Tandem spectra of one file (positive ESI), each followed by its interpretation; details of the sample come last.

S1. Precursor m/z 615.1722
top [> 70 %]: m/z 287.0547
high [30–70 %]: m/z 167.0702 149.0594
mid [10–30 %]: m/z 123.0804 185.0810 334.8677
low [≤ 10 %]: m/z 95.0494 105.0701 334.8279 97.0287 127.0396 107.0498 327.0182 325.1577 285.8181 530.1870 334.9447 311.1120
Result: C30H31O14+; most likely C30H30O14 as [M+H]+. No structure assigned. (p = 0.91). Retention 368 s.
Peaks:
- m/z 287.0547 C15H11O6+
- m/z 185.0810 C9H13O4+
- m/z 167.0702 C9H11O3+
- m/z 149.0594 C9H9O2+
- m/z 127.0396 C6H7O3+
- m/z 123.0804 C8H11O+
- m/z 105.0701 C8H9+
- m/z 97.0287 C5H5O2+
- m/z 95.0494 C6H7O+

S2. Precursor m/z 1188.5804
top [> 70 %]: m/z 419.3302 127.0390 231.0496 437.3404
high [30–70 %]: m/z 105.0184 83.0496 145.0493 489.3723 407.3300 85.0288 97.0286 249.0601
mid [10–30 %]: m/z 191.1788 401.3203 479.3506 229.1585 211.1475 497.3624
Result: C57H90NO25+; most likely C57H86O25 as [M+NH4]+. No structure assigned. Likely class: Prenol lipids. (p = 0.94). Retention 427 s.
Peaks:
- m/z 497.3624 C32H49O4+
- m/z 489.3723 C34H49O2+
- m/z 479.3506 C32H47O3+
- m/z 437.3404 C30H45O2+
- m/z 419.3302 C30H43O+
- m/z 407.3300 C29H43O+
- m/z 401.3203 C30H41+
- m/z 249.0601 C9H13O8+
- m/z 231.0496 C9H11O7+
- m/z 229.1585 C16H21O+
- m/z 211.1475 C16H19+
- m/z 191.1788 C14H23+
- m/z 145.0493 C6H9O4+
- m/z 127.0390 C6H7O3+
- m/z 105.0184 C3H5O4+
- m/z 97.0286 C5H5O2+
- m/z 85.0288 C4H5O2+
- m/z 83.0496 C5H7O+

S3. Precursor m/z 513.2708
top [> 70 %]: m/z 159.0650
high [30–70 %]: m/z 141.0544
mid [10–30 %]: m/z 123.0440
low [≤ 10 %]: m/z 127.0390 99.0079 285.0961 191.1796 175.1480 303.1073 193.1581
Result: The ion is C26H41O10+. (p = 0.94). Retention 381 s.
Peaks:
- m/z 285.0961 C13H17O7+
- m/z 159.0650 C7H11O4+
- m/z 141.0544 C7H9O3+
- m/z 127.0390 C6H7O3+
- m/z 123.0440 C7H7O2+
- m/z 99.0079 C4H3O3+

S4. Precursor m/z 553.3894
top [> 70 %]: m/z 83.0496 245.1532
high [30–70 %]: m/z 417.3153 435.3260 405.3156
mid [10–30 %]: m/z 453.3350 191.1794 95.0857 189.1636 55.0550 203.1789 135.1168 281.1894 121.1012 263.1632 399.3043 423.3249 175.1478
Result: The ion is C35H53O5+. Likely class: Prenol lipids. (p = 1.00). Retention 396 s.
Peaks:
- m/z 453.3350 C30H45O3+ (loss of C5H8O2)
- m/z 435.3260 C30H43O2+ (loss of C5H10O3)
- m/z 423.3249 C29H43O2+ (loss of C6H10O3)
- m/z 417.3153 C30H41O+ (loss of C5H12O4)
- m/z 405.3156 C29H41O+ (loss of C6H12O4)
- m/z 281.1894 C20H25O+
- m/z 263.1632 C16H23O3+
- m/z 245.1532 C16H21O2+
- m/z 203.1789 C15H23+
- m/z 191.1794 C14H23+
- m/z 189.1636 C14H21+
- m/z 175.1478 C13H19+
- m/z 135.1168 C10H15+
- m/z 121.1012 C9H13+
- m/z 95.0857 C7H11+
- m/z 83.0496 C5H7O+
- m/z 55.0550 C4H7+

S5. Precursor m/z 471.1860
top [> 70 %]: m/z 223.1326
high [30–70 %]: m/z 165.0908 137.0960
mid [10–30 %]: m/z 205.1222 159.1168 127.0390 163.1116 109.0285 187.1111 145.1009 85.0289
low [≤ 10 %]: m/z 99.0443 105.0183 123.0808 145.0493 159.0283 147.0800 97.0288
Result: The ion is C22H31O11+. (p = 0.99). Retention 261 s.
Peaks:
- m/z 223.1326 C13H19O3+
- m/z 205.1222 C13H17O2+
- m/z 187.1111 C13H15O+
- m/z 165.0908 C10H13O2+
- m/z 163.1116 C11H15O+
- m/z 159.1168 C12H15+
- m/z 159.0283 C6H7O5+
- m/z 147.0800 C10H11O+
- m/z 145.1009 C11H13+
- m/z 145.0493 C6H9O4+
- m/z 137.0960 C9H13O+
- m/z 127.0390 C6H7O3+
- m/z 123.0808 C8H11O+
- m/z 109.0285 C6H5O2+
- m/z 105.0183 C3H5O4+
- m/z 99.0443 C5H7O2+
- m/z 97.0288 C5H5O2+
- m/z 85.0289 C4H5O2+

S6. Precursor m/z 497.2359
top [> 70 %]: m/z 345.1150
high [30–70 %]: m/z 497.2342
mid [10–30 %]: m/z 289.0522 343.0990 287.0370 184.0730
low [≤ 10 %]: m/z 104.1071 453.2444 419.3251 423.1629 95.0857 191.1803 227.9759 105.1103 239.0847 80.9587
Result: Unassigned. Retention 414 s.

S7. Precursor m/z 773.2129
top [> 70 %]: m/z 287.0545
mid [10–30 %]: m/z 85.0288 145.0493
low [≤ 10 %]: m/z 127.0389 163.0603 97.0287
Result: The ion is C33H41O21+. (p = 1.00). Retention 249 s.
Peaks:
- m/z 287.0545 C15H11O6+
- m/z 145.0493 C6H9O4+
- m/z 127.0389 C6H7O3+
- m/z 85.0288 C4H5O2+

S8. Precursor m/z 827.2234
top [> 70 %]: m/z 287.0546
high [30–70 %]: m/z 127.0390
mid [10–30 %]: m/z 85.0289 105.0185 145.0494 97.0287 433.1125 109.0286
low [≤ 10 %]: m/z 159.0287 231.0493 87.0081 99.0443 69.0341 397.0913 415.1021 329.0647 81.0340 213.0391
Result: The ion is C36H43O22+. Likely class: Flavonoids. (p = 0.98). Retention 264 s.
Peaks:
- m/z 433.1125 C21H21O10+
- m/z 287.0546 C15H11O6+
- m/z 231.0493 C9H11O7+
- m/z 159.0287 C6H7O5+
- m/z 145.0494 C6H9O4+
- m/z 127.0390 C6H7O3+
- m/z 109.0286 C6H5O2+
- m/z 105.0185 C3H5O4+
- m/z 99.0443 C5H7O2+
- m/z 97.0287 C5H5O2+
- m/z 87.0081 C3H3O3+
- m/z 85.0289 C4H5O2+

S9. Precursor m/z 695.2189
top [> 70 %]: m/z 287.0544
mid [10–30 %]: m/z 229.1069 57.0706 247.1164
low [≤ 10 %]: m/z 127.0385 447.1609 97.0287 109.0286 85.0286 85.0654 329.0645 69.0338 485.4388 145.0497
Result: C32H39O17+; most likely C32H38O17 as [M+H]+. No structure assigned. (p = 0.99). Retention 309 s.
Peaks:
- m/z 287.0544 C15H11O6+
- m/z 229.1069 C11H17O5+
- m/z 127.0385 C6H7O3+
- m/z 109.0286 C6H5O2+
- m/z 97.0287 C5H5O2+
- m/z 85.0654 C5H9O+
- m/z 85.0286 C4H5O2+
- m/z 57.0706 C4H9+

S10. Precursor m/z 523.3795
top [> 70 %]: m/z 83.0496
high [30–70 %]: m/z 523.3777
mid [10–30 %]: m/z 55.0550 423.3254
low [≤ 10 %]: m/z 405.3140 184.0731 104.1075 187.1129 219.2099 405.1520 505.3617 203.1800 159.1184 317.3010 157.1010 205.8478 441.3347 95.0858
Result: The ion is C34H51O4+. (p = 0.94). Retention 382 s.
Peaks:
- m/z 523.3777 precursor
- m/z 423.3254 C29H43O2+ (loss of C5H8O2)
- m/z 405.3140 C29H41O+ (loss of C5H10O3)
- m/z 219.2099 C16H27+
- m/z 187.1129 C13H15O+
- m/z 83.0496 C5H7O+
- m/z 55.0550 C4H7+

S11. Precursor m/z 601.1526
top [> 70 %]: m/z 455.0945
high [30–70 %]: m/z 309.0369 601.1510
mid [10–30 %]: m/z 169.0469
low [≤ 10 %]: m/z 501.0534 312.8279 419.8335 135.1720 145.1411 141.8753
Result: [M+Na]+ of C27H30O14: Kaempferitrin, CC1OC(Oc2cc(O)c3c(=O)c(OC4OC(C)C(O)C(O)C4O)c(-c4ccc(O)cc4)oc3c2)C(O)C(O)C1O, or an isomer much like it. Likely class: Flavonoids. (p = 0.94). Retention 263 s.
Peaks:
- m/z 601.1510 precursor
- m/z 455.0945 C21H20NaO10+ (loss of C6H10O4)
- m/z 309.0369 C15H10NaO6+
- m/z 169.0469 C6H10NaO4+
Possible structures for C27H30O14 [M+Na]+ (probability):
- Kaempferitrin, CC1OC(Oc2cc(O)c3c(=O)c(OC4OC(C)C(O)C(O)C4O)c(-c4ccc(O)cc4)oc3c2)C(O)C(O)C1O, p=37%
- CC(O)C1OC(Oc2c(-c3ccc(O)cc3)oc3cc(OC4OC(C)C(O)C(O)C4O)cc(O)c3c2=O)C(O)C1O, p=4%
- none of these, p=59%

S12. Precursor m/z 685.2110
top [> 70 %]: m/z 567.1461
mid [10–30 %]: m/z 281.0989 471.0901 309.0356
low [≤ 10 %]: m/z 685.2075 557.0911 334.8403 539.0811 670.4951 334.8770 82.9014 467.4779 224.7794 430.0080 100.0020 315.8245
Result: C32H38NaO15+; most likely C32H38O15 as [M+Na]+. No structure assigned. (p = 0.90). Retention 389 s.
Peaks:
- m/z 685.2075 precursor
- m/z 567.1461 C27H28NaO12+ (loss of C5H10O3)
- m/z 557.0911 C24H22NaO14+ (loss of C8H16O)
- m/z 539.0811 C24H20NaO13+ (loss of C8H18O2)
- m/z 471.0901 C21H20NaO11+
- m/z 281.0989 C12H18NaO6+

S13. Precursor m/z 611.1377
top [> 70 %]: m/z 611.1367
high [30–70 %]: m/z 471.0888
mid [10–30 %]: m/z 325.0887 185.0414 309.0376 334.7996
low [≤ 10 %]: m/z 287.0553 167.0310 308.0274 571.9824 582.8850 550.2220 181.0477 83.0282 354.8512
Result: C28H28NaO14+; most likely C28H28O14 as [M+Na]+. No structure assigned. (p = 0.96). Retention 336 s.
Peaks:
- m/z 611.1367 precursor
- m/z 471.0888 C21H20NaO11+ (loss of C7H8O3)
- m/z 325.0887 C13H18NaO8+
- m/z 309.0376 C15H10NaO6+
- m/z 287.0553 C15H11O6+
- m/z 185.0414 C6H10NaO5+
- m/z 181.0477 C7H10NaO4+
- m/z 167.0310 C6H8NaO4+

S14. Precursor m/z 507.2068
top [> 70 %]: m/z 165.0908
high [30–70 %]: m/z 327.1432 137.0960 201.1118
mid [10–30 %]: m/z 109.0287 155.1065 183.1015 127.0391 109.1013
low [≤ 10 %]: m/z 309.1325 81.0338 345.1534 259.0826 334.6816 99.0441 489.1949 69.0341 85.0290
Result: The ion is C22H35O13+. (p = 0.99). Retention 259 s.
Peaks:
- m/z 345.1534 C16H25O8+ (loss of C6H10O5)
- m/z 327.1432 C16H23O7+ (loss of C6H12O6)
- m/z 309.1325 C16H21O6+ (loss of C6H14O7)
- m/z 259.0826 C11H15O7+
- m/z 201.1118 C10H17O4+
- m/z 183.1015 C10H15O3+
- m/z 165.0908 C10H13O2+
- m/z 155.1065 C9H15O2+
- m/z 137.0960 C9H13O+
- m/z 127.0391 C6H7O3+
- m/z 109.1013 C8H13+
- m/z 109.0287 C6H5O2+
- m/z 81.0338 C5H5O+

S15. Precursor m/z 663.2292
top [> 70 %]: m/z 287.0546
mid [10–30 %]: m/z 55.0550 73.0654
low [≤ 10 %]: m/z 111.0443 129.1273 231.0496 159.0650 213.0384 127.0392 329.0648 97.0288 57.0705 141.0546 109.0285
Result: The ion is C32H39O15+. Likely class: Flavonoids. (p = 0.97). Retention 389 s.
Peaks:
- m/z 287.0546 C15H11O6+
- m/z 231.0496 C9H11O7+
- m/z 159.0650 C7H11O4+
- m/z 129.1273 C8H17O+
- m/z 111.0443 C6H7O2+
- m/z 73.0654 C4H9O+
- m/z 55.0550 C4H7+

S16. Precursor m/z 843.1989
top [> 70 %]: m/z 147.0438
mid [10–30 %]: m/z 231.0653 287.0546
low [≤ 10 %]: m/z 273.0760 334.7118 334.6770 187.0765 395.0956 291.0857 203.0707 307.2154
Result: The ion is C39H39O21+. Likely class: Flavonoids. (p = 0.98). Retention 292 s.
Peaks:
- m/z 395.0956 C18H19O10+
- m/z 287.0546 C15H11O6+
- m/z 273.0760 C15H13O5+
- m/z 231.0653 C13H11O4+
- m/z 187.0765 C12H11O2+
- m/z 147.0438 C9H7O2+

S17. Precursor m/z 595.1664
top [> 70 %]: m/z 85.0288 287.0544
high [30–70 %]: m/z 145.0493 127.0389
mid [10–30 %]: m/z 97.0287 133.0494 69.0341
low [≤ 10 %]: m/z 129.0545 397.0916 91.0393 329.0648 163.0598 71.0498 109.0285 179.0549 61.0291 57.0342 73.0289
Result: C27H30O15, [M+H]+: Kaempferol-3-O-glucosyl(1-2)rhamnoside or an isomer (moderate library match). CC1OC(Oc2c(-c3ccc(O)cc3)oc3cc(O)cc(O)c3c2=O)C(OC2OC(CO)C(O)C(O)C2O)C(O)C1O The isomer Kaempferol-7-O-neohesperidoside (CC1OC(OC2C(Oc3c(-c4ccc(O)cc4)oc4cc(O)cc(O)c4c3=O)OC(CO)C(O)C2O)C(O)C(O)C1O) fits about as well. Retention 293 s.
Peaks:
- m/z 397.0916 C21H17O8+ (loss of C6H14O7)
- m/z 329.0648 C17H13O7+
- m/z 287.0544 C15H11O6+
- m/z 163.0598 C6H11O5+
- m/z 145.0493 C6H9O4+
- m/z 129.0545 C6H9O3+
- m/z 127.0389 C6H7O3+
- m/z 97.0287 C5H5O2+
- m/z 85.0288 C4H5O2+
- m/z 73.0289 C3H5O2+
- m/z 71.0498 C4H7O+
- m/z 69.0341 C4H5O+
- m/z 61.0291 C2H5O2+
- m/z 57.0342 C3H5O+

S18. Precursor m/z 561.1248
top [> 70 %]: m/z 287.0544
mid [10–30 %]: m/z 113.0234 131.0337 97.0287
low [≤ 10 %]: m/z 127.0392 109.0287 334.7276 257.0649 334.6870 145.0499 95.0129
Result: C26H25O14+; most likely C26H24O14 as [M+H]+. No structure assigned. Likely class: Flavonoids. (p = 0.77). Retention 308 s.
Peaks:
- m/z 287.0544 C15H11O6+
- m/z 257.0649 C11H13O7+
- m/z 131.0337 C5H7O4+
- m/z 127.0392 C6H7O3+
- m/z 113.0234 C5H5O3+
- m/z 109.0287 C6H5O2+
- m/z 97.0287 C5H5O2+
Possible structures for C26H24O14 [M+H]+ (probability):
- C=C(CC(=O)O)C(=O)OCC1OC(Oc2c(-c3ccc(O)cc3)oc3cc(O)cc(O)c3c2=O)C(O)C(O)C1O (in silico), p=11%
- none of these, p=89%

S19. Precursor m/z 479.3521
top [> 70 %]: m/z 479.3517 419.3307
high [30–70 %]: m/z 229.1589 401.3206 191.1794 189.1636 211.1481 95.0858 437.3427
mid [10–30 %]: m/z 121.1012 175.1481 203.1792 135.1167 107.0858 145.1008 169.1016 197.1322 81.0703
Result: The ion is C32H47O3+. Likely class: Prenol lipids. (p = 1.00). Retention 427 s.
Peaks:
- m/z 479.3517 precursor
- m/z 437.3427 C30H45O2+ (loss of C2H2O)
- m/z 419.3307 C30H43O+ (loss of C2H4O2)
- m/z 401.3206 C30H41+ (loss of C2H6O3)
- m/z 229.1589 C16H21O+
- m/z 211.1481 C16H19+
- m/z 203.1792 C15H23+
- m/z 197.1322 C15H17+
- m/z 191.1794 C14H23+
- m/z 189.1636 C14H21+
- m/z 175.1481 C13H19+
- m/z 169.1016 C13H13+
- m/z 145.1008 C11H13+
- m/z 135.1167 C10H15+
- m/z 121.1012 C9H13+
- m/z 107.0858 C8H11+
- m/z 95.0858 C7H11+
- m/z 81.0703 C6H9+

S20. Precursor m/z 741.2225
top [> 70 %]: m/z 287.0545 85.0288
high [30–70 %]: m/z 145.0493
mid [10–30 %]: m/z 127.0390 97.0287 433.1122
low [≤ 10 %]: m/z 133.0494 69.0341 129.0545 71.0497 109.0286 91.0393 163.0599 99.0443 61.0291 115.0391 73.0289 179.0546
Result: Tentative: Grosvenorine (C33H40O19, [M+H]+), CC1OC(Oc2c(-c3ccc(O)cc3)oc3cc(OC4OC(C)C(O)C(O)C4OC4OC(CO)C(O)C(O)C4O)cc(O)c3c2=O)C(O)C(O)C1O, or a close isomer. Retention 255 s.
Peaks:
- m/z 433.1122 C21H21O10+
- m/z 287.0545 C15H11O6+
- m/z 145.0493 C6H9O4+
- m/z 129.0545 C6H9O3+
- m/z 127.0390 C6H7O3+
- m/z 85.0288 C4H5O2+
- m/z 71.0497 C4H7O+

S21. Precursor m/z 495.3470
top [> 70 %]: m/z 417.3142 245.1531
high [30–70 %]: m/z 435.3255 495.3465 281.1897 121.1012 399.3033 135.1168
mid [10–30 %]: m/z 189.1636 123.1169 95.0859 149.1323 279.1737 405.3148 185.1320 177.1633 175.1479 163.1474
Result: The ion is C32H47O4+. (p = 1.00). Retention 401 s.
Peaks:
- m/z 495.3465 precursor
- m/z 435.3255 C30H43O2+ (loss of C2H4O2)
- m/z 417.3142 C30H41O+ (loss of C2H6O3)
- m/z 405.3148 C29H41O+ (loss of C3H6O3)
- m/z 399.3033 C30H39+ (loss of C2H8O4)
- m/z 281.1897 C20H25O+
- m/z 279.1737 C20H23O+
- m/z 245.1531 C16H21O2+
- m/z 189.1636 C14H21+
- m/z 185.1320 C14H17+
- m/z 177.1633 C13H21+
- m/z 175.1479 C13H19+
- m/z 163.1474 C12H19+
- m/z 149.1323 C11H17+
- m/z 135.1168 C10H15+
- m/z 123.1169 C9H15+
- m/z 121.1012 C9H13+
- m/z 95.0859 C7H11+

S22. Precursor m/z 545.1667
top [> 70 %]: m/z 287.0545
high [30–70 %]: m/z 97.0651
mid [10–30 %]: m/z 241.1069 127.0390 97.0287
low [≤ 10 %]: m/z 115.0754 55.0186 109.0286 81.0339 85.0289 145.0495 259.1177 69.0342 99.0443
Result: The ion is C27H29O12+. (p = 0.97). Retention 372 s.
Peaks:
- m/z 287.0545 C15H11O6+
- m/z 241.1069 C12H17O5+
- m/z 127.0390 C6H7O3+
- m/z 115.0754 C6H11O2+
- m/z 109.0286 C6H5O2+
- m/z 97.0651 C6H9O+
- m/z 97.0287 C5H5O2+
- m/z 85.0289 C4H5O2+
- m/z 81.0339 C5H5O+
- m/z 55.0186 C3H3O+

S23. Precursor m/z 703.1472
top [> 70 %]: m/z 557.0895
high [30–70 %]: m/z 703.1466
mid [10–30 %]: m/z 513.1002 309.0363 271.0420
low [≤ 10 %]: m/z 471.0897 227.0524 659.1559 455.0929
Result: C30H32NaO18+; most likely C30H32O18 as [M+Na]+. No structure assigned. (p = 0.99). Retention 257 s.
Peaks:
- m/z 703.1466 precursor
- m/z 557.0895 C24H22NaO14+ (loss of C6H10O4)
- m/z 513.1002 C23H22NaO12+ (loss of C7H10O6)
- m/z 471.0897 C21H20NaO11+
- m/z 309.0363 C15H10NaO6+
- m/z 271.0420 C9H12NaO8+
Possible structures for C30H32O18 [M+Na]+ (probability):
- CC1OC(Oc2cc(O)c3c(=O)c(OC4OC(COC(=O)CC(=O)O)C(O)C(O)C4O)c(-c4ccc(O)cc4)oc3c2)C(O)C(O)C1O (in silico), p=9%
- CC1OC(Oc2c(-c3ccc(O)cc3)oc3cc(OC4OC(COC(=O)CC(=O)O)C(O)C(O)C4O)cc(O)c3c2=O)C(O)C(O)C1O (in silico), p=6%
- none of these, p=85%

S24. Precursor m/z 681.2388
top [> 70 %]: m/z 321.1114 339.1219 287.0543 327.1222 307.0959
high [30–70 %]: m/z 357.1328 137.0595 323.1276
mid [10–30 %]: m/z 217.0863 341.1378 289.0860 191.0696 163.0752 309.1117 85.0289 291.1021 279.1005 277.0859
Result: The ion is C32H41O16+. (p = 1.00). Retention 279 s.
Peaks:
- m/z 357.1328 C20H21O6+
- m/z 341.1378 C20H21O5+
- m/z 339.1219 C20H19O5+
- m/z 327.1222 C19H19O5+
- m/z 323.1276 C20H19O4+
- m/z 321.1114 C20H17O4+
- m/z 309.1117 C19H17O4+
- m/z 307.0959 C19H15O4+
- m/z 291.1021 C19H15O3+
- m/z 289.0860 C19H13O3+
- m/z 287.0543 C15H11O6+
- m/z 279.1005 C18H15O3+
- m/z 277.0859 C18H13O3+
- m/z 217.0863 C13H13O3+
- m/z 191.0696 C11H11O3+
- m/z 163.0752 C10H11O2+
- m/z 137.0595 C8H9O2+
- m/z 85.0289 C4H5O2+

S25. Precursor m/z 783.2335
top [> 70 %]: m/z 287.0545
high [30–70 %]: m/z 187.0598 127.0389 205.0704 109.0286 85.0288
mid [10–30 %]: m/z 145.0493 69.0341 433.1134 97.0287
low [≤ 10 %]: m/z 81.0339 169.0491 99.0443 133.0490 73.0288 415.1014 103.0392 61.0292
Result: C35H43O20+; most likely C35H42O20 as [M+H]+. No structure assigned. Likely class: Flavonoids. (p = 1.00). Retention 272 s.
Peaks:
- m/z 433.1134 C21H21O10+
- m/z 287.0545 C15H11O6+
- m/z 205.0704 C8H13O6+
- m/z 187.0598 C8H11O5+
- m/z 169.0491 C8H9O4+
- m/z 145.0493 C6H9O4+
- m/z 133.0490 C5H9O4+
- m/z 127.0389 C6H7O3+
- m/z 109.0286 C6H5O2+
- m/z 99.0443 C5H7O2+
- m/z 97.0287 C5H5O2+
- m/z 85.0288 C4H5O2+
- m/z 81.0339 C5H5O+
- m/z 69.0341 C4H5O+
Possible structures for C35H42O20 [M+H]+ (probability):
- CC(=O)OCC1OC(OC2C(O)C(C)OC(Oc3c(-c4ccc(O)cc4)oc4cc(OC5OC(C)C(O)C(O)C5O)cc(O)c4c3=O)C2O)C(O)C(O)C1O (in silico), p=13%
- CC(=O)OCC1OC(Oc2c(-c3ccc(O)cc3)oc3cc(OC4OC(C)C(O)C(O)C4O)cc(O)c3c2=O)C(OC2OC(C)C(O)C(O)C2O)C(O)C1O, p=3%
- none of these, p=84%

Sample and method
Organism: Eryngium yuccifolium
MS platform: Orbitrap Fusion
This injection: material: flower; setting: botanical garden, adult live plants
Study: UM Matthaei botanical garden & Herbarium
Keywords: Plant peptides
Accession: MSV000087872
